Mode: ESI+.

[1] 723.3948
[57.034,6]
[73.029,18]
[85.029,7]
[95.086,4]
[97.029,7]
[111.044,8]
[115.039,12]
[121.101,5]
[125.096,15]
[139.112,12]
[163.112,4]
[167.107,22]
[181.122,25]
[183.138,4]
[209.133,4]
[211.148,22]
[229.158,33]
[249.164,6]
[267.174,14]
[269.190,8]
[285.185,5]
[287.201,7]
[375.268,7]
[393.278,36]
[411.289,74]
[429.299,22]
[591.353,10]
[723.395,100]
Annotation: Ion formula C38H59O13+; adduct and structure open. Class: Steroids and steroid derivatives. Confidence 0.98. Elutes at 4.9 min.
Annotated peaks: 723.395 C38H59O13+ (precursor); 591.353 C33H51O9+; 429.299 C27H41O4+; 411.289 C27H39O3+; 393.278 C27H37O2+; 375.268 C27H35O+; 287.201 C19H27O2+; 285.185 C19H25O2+; 269.190 C19H25O+; 267.174 C19H23O+; 249.164 C19H21+; 229.158 C16H21O+; 211.148 C16H19+; 209.133 C16H17+; 183.138 C11H19O2+; 181.122 C11H17O2+; 167.107 C10H15O2+; 163.112 C11H15O+; 139.112 C9H15O+; 125.096 C8H13O+; 121.101 C9H13+; 115.039 C5H7O3+; 111.044 C6H7O2+; 97.029 C5H5O2+; 95.086 C7H11+; 85.029 C4H5O2+; 73.029 C3H5O2+; 57.034 C3H5O+

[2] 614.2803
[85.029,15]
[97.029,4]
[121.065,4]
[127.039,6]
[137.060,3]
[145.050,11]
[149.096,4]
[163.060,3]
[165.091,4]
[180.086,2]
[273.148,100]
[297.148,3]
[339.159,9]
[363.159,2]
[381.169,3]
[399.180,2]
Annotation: Likely formula C29H40O13 ([M+NH4]+, ion C29H44NO13+). Confidence 0.99. Elutes at 5.0 min.
Annotated peaks: 273.148 C17H21O3+; 149.096 C10H13O+; 145.050 C6H9O4+; 127.039 C6H7O3+; 85.029 C4H5O2+

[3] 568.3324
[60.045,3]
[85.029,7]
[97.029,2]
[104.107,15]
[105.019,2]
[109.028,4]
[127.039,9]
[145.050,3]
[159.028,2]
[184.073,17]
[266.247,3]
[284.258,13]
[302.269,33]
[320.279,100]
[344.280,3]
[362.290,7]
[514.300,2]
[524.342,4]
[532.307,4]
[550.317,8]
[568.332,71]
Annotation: Likely formula C26H49NO12 ([M+H]+, ion C26H50NO12+). Confidence 0.96. Elutes at 5.0 min.
Annotated peaks: 568.332 C26H50NO12+ (precursor); 362.290 C19H40NO5+; 320.279 C17H38NO4+; 302.269 C17H36NO3+; 284.258 C17H34NO2+; 184.073 C9H12O4+•; 127.039 C6H7O3+; 104.107 C5H14NO+; 85.029 C4H5O2+

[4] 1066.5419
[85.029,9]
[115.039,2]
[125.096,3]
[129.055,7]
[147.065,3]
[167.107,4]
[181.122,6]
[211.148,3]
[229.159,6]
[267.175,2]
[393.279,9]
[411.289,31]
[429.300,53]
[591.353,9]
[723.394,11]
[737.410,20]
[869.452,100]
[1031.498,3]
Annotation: Likely formula C50H80O23 ([M+NH4]+, ion C50H84NO23+). Class: Steroids and steroid derivatives. Confidence 0.99. Elutes at 4.9 min.
Annotated peaks: 869.452 C44H69O17+; 737.410 C39H61O13+; 723.394 C38H59O13+; 591.353 C33H51O9+; 429.300 C27H41O4+; 411.289 C27H39O3+; 393.279 C27H37O2+; 229.159 C16H21O+; 181.122 C11H17O2+; 167.107 C10H15O2+; 129.055 C6H9O3+; 85.029 C4H5O2+
Candidates for C50H80O23 [M+NH4]+, with the chance of each: CC(CCC1(O)OC2CC3C4CC=C5CC(OC6OC(CO)C(OC7OCC(O)C(O)C7O)C(O)C6OC6OC(C)C(O)C(O)C6O)CCC5(C)C4CC(=O)C3(C)C2C1C)COC1OC(CO)C(O)C(O)C1O 0.08; Ruscoside, C=C(CCC1(O)OC2CC3C4CC=C5CC(OC6OCC(O)C(O)C6OC6OC(C)C(O)C(OC7OC(CO)C(O)C(O)C7O)C6O)CC(O)C5(C)C4CCC3(C)C2C1C)COC1OC(CO)C(O)C(O)C1O 0.04; other 0.88

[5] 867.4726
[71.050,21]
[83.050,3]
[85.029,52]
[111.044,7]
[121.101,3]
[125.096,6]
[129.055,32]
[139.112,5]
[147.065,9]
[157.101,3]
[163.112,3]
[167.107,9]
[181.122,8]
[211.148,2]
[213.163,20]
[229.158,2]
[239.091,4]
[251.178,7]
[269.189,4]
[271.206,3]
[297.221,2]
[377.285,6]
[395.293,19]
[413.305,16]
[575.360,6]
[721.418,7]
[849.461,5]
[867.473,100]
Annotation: Ion formula C45H71O16+; adduct and structure open. Class: Steroids and steroid derivatives. Confidence 0.93. Elutes at 5.0 min.
Annotated peaks: 867.473 C45H71O16+ (precursor); 849.461 C45H69O15+; 721.418 C39H61O12+; 575.360 C33H51O8+; 413.305 C27H41O3+; 395.293 C27H39O2+; 297.221 C21H29O+; 271.206 C19H27O+; 251.178 C19H23+; 239.091 C12H15O5+; 229.158 C16H21O+; 213.163 C16H21+; 211.148 C16H19+; 181.122 C11H17O2+; 167.107 C10H15O2+; 163.112 C11H15O+; 157.101 C12H13+; 147.065 C6H11O4+; 139.112 C9H15O+; 129.055 C6H9O3+; 125.096 C8H13O+; 121.101 C9H13+; 111.044 C6H7O2+; 85.029 C4H5O2+; 83.050 C5H7O+; 71.050 C4H7O+

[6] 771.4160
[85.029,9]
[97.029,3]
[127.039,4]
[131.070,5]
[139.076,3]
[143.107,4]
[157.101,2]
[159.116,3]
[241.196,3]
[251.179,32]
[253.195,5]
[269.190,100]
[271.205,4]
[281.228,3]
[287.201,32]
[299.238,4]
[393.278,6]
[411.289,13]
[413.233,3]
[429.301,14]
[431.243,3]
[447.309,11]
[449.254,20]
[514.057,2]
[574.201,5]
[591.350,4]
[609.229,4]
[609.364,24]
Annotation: Likely formula C39H62O15 ([M+H]+, ion C39H63O15+). Class: Steroids and steroid derivatives. Confidence 0.92. Elutes at 4.9 min.
Annotated peaks: 609.364 C33H53O10+; 449.254 C25H37O7+; 447.309 C27H43O5+; 429.301 C27H41O4+; 411.289 C27H39O3+; 393.278 C27H37O2+; 287.201 C19H27O2+; 271.205 C19H27O+; 269.190 C19H25O+; 253.195 C19H25+; 251.179 C19H23+; 131.070 C6H11O3+; 127.039 C6H7O3+; 85.029 C4H5O2+
Candidates for C39H62O15 [M+H]+, with the chance of each: CC1C2C(CC3C4CC=C5CC(OC6OC(CO)C(O)C(O)C6O)CC(O)C5(C)C4CCC32C)OC12CCC(C)(COC1OC(CO)C(O)C(O)C1O)O2 0.14; other 0.86

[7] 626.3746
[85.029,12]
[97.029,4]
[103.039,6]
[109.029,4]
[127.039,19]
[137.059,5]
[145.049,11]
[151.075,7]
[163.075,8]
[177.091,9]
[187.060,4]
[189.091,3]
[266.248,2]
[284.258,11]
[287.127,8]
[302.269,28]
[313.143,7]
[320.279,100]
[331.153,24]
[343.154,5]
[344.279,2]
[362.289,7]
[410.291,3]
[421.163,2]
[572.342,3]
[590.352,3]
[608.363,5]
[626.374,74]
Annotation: Best ion formula, uncertain: C29H56NO13+. Confidence 0.79. Elutes at 4.9 min.
Annotated peaks: 626.374 C29H56NO13+ (precursor); 608.363 C29H54NO12+; 362.289 C19H40NO5+; 343.154 C20H23O5+; 331.153 C19H23O5+; 320.279 C17H38NO4+; 313.143 C19H21O4+; 302.269 C17H36NO3+; 287.127 C17H19O4+; 284.258 C17H34NO2+; 177.091 C11H13O2+; 163.075 C10H11O2+; 151.075 C9H11O2+; 145.049 C6H9O4+; 137.059 C8H9O2+; 127.039 C6H7O3+; 103.039 C4H7O3+; 97.029 C5H5O2+; 85.029 C4H5O2+

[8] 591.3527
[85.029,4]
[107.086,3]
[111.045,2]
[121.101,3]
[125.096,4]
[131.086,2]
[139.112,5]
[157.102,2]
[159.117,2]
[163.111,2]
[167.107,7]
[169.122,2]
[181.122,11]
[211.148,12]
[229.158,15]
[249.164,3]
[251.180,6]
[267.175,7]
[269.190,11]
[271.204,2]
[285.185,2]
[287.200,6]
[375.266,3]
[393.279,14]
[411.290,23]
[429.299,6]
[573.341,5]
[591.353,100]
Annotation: Ion formula C33H51O9+; adduct and structure open. Class: Steroids and steroid derivatives. Confidence 0.99. Elutes at 4.9 min.
Annotated peaks: 591.353 C33H51O9+ (precursor); 573.341 C33H49O8+; 429.299 C27H41O4+; 411.290 C27H39O3+; 393.279 C27H37O2+; 287.200 C19H27O2+; 285.185 C19H25O2+; 269.190 C19H25O+; 267.175 C19H23O+; 251.180 C19H23+; 249.164 C19H21+; 229.158 C16H21O+; 211.148 C16H19+; 181.122 C11H17O2+; 169.122 C10H17O2+; 167.107 C10H15O2+; 163.111 C11H15O+; 159.117 C12H15+; 157.102 C12H13+; 139.112 C9H15O+; 131.086 C10H11+; 125.096 C8H13O+; 121.101 C9H13+; 111.045 C6H7O2+; 107.086 C8H11+; 85.029 C4H5O2+

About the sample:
Organism or sample type: Arisaema triphyllum
Instrument: Orbitrap Fusion
Setting: botanical garden, adult live plants
Material: stem
Data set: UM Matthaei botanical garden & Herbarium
Keywords: Plant peptides
MassIVE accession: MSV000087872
